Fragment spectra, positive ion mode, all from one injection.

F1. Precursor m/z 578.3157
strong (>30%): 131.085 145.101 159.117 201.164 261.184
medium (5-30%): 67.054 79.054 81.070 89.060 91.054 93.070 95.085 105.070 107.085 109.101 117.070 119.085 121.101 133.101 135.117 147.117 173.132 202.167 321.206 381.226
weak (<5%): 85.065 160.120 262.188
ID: C27H48NO12+; most likely C27H44O12 as [M+NH4]+. No structure assigned. Estimated probability 0.90. Retention 5.8 min.
Peaks:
  67.054 = C5H7+
  79.054 = C6H7+
  81.070 = C6H9+
  85.065 = C5H9O+
  89.060 = C4H9O2+
  91.054 = C7H7+
  93.070 = C7H9+
  95.085 = C7H11+
  105.070 = C8H9+
  107.085 = C8H11+
  109.101 = C8H13+
  117.070 = C9H9+
  119.085 = C9H11+
  121.101 = C9H13+
  131.085 = C10H11+
  135.117 = C10H15+
  145.101 = C11H13+
  147.117 = C11H15+
  159.117 = C12H15+
  173.132 = C13H17+
  201.164 = C15H21+
  261.184 = C17H25O2+
  321.206 = C19H29O4+
  381.226 = C21H33O6+ (loss of C6H15NO6)

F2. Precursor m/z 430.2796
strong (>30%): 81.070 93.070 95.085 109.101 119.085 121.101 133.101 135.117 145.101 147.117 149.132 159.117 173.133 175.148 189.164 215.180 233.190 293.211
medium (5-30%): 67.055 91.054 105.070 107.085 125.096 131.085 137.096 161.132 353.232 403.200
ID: C22H40NO7+; most likely C22H36O7 as [M+NH4]+. No structure assigned. Estimated probability 0.97. Retention 5.8 min.
Peaks:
  67.055 = C5H7+
  81.070 = C6H9+
  91.054 = C7H7+
  93.070 = C7H9+
  95.085 = C7H11+
  105.070 = C8H9+
  107.085 = C8H11+
  109.101 = C8H13+
  119.085 = C9H11+
  121.101 = C9H13+
  125.096 = C8H13O+
  131.085 = C10H11+
  135.117 = C10H15+
  137.096 = C9H13O+
  145.101 = C11H13+
  147.117 = C11H15+
  149.132 = C11H17+
  159.117 = C12H15+
  161.132 = C12H17+
  173.133 = C13H17+
  175.148 = C13H19+
  189.164 = C14H21+
  215.180 = C16H23+
  233.190 = C16H25O+ (loss of C6H15NO6)
  293.211 = C18H29O3+ (loss of C4H11NO4)
  353.232 = C20H33O5+ (loss of C2H7NO2)

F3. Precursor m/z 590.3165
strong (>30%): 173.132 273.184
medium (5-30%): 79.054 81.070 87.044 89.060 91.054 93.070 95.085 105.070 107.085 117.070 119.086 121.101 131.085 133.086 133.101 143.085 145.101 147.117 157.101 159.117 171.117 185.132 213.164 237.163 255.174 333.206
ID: C28H48NO12+; most likely C28H44O12 as [M+NH4]+. No structure assigned. Estimated probability 0.97. Retention 5.8 min.
Peaks:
  79.054 = C6H7+
  81.070 = C6H9+
  87.044 = C4H7O2+
  89.060 = C4H9O2+
  91.054 = C7H7+
  93.070 = C7H9+
  95.085 = C7H11+
  105.070 = C8H9+
  107.085 = C8H11+
  117.070 = C9H9+
  119.086 = C9H11+
  121.101 = C9H13+
  131.085 = C10H11+
  143.085 = C11H11+
  145.101 = C11H13+
  147.117 = C11H15+
  157.101 = C12H13+
  159.117 = C12H15+
  171.117 = C13H15+
  173.132 = C13H17+
  185.132 = C14H17+
  213.164 = C16H21+
  237.163 = C18H21+
  255.174 = C18H23O+
  273.184 = C18H25O2+
  333.206 = C20H29O4+

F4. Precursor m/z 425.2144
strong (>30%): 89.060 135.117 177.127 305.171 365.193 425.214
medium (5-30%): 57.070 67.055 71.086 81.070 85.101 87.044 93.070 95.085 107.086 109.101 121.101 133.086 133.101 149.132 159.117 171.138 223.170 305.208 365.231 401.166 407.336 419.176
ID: C20H34NaO8+; most likely C20H34O8 as [M+Na]+. No structure assigned. This ion alone may not settle the call. Estimated probability 0.93. Retention 5.8 min.
Peaks:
  57.070 = C4H9+
  67.055 = C5H7+
  71.086 = C5H11+
  81.070 = C6H9+
  85.101 = C6H13+
  87.044 = C4H7O2+
  89.060 = C4H9O2+
  93.070 = C7H9+
  95.085 = C7H11+
  107.086 = C8H11+
  109.101 = C8H13+
  121.101 = C9H13+
  135.117 = C10H15+
  149.132 = C11H17+
  159.117 = C12H15+
  171.138 = C10H19O2+
  177.127 = C12H17O+
  223.170 = C14H23O2+
  305.171 = C16H26NaO4+ (loss of C4H8O4)
  305.208 = C17H30NaO3+ (loss of C3H4O5)
  365.193 = C18H30NaO6+ (loss of C2H4O2)
  425.214 = precursor

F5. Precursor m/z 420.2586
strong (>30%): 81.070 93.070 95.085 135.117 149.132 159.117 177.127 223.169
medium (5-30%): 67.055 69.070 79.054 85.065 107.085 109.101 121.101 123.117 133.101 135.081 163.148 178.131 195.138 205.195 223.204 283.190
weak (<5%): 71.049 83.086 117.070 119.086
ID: C20H38NO8+; most likely C20H34O8 as [M+NH4]+. No structure assigned. Estimated probability 0.99. Retention 5.8 min.
Peaks:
  67.055 = C5H7+
  69.070 = C5H9+
  71.049 = C4H7O+
  79.054 = C6H7+
  81.070 = C6H9+
  83.086 = C6H11+
  85.065 = C5H9O+
  93.070 = C7H9+
  95.085 = C7H11+
  107.085 = C8H11+
  109.101 = C8H13+
  117.070 = C9H9+
  119.086 = C9H11+
  121.101 = C9H13+
  123.117 = C9H15+
  135.081 = C9H11O+
  135.117 = C10H15+
  149.132 = C11H17+
  159.117 = C12H15+
  163.148 = C12H19+
  177.127 = C12H17O+
  195.138 = C12H19O2+
  205.195 = C15H25+
  223.169 = C14H23O2+ (loss of C6H15NO6)
  283.190 = C16H27O4+ (loss of C4H11NO4)

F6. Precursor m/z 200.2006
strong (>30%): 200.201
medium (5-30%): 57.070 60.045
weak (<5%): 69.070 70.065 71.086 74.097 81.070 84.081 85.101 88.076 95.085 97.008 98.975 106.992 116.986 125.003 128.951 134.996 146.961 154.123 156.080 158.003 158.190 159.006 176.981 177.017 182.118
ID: C12H26NO+; most likely C12H25NO as [M+H]+. No structure assigned. Estimated probability 0.96. Retention 5.8 min.
Peaks:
  57.070 = C4H9+ (loss of C8H17NO)
  60.045 = C2H6NO+ (loss of C10H20)
  71.086 = C5H11+ (loss of C7H15NO)
  85.101 = C6H13+ (loss of C6H13NO)
  158.190 = C10H24N+ (loss of C2H2O)
  200.201 = precursor

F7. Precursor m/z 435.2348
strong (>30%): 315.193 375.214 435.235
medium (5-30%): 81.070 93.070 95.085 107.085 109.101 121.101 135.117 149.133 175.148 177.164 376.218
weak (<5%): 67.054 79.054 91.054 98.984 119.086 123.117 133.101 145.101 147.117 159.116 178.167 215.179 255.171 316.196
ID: C22H36NaO7+; most likely C22H36O7 as [M+Na]+. No structure assigned. Estimated probability 0.98. Retention 5.8 min.
Peaks:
  67.054 = C5H7+
  79.054 = C6H7+
  81.070 = C6H9+
  93.070 = C7H9+
  95.085 = C7H11+
  107.085 = C8H11+
  109.101 = C8H13+
  119.086 = C9H11+
  121.101 = C9H13+
  123.117 = C9H15+
  135.117 = C10H15+
  145.101 = C11H13+
  147.117 = C11H15+
  149.133 = C11H17+
  159.116 = C12H15+
  175.148 = C13H19+
  177.164 = C13H21+
  215.179 = C16H23+
  255.171 = C16H24NaO+ (loss of C6H12O6)
  315.193 = C18H28NaO3+ (loss of C4H8O4)
  375.214 = C20H32NaO5+ (loss of C2H4O2)
  435.235 = precursor

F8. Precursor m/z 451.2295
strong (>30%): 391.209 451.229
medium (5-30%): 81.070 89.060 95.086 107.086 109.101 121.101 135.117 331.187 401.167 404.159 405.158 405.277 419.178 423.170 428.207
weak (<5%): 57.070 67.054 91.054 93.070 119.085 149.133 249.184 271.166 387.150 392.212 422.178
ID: C22H36NaO8+; most likely C22H36O8 as [M+Na]+. No structure assigned. Estimated probability 0.96. Retention 5.8 min.
Peaks:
  57.070 = C4H9+
  67.054 = C5H7+
  81.070 = C6H9+
  89.060 = C4H9O2+
  91.054 = C7H7+
  93.070 = C7H9+
  95.086 = C7H11+
  107.086 = C8H11+
  109.101 = C8H13+
  119.085 = C9H11+
  121.101 = C9H13+
  135.117 = C10H15+
  149.133 = C11H17+
  249.184 = C16H25O2+
  271.166 = C16H24NaO2+ (loss of C6H12O6)
  331.187 = C18H28NaO4+ (loss of C4H8O4)
  391.209 = C20H32NaO6+ (loss of C2H4O2)
  451.229 = precursor
Ranked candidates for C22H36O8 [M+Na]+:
  CCCCCCC(OC(C)=O)C1CCC2C(OC(C)=O)CCC(OC(C)=O)C2(O)O1, p=11%
  not listed, p=89%

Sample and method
Organism or sample type: Homo sapiens
Instrument: Q Exactive
Study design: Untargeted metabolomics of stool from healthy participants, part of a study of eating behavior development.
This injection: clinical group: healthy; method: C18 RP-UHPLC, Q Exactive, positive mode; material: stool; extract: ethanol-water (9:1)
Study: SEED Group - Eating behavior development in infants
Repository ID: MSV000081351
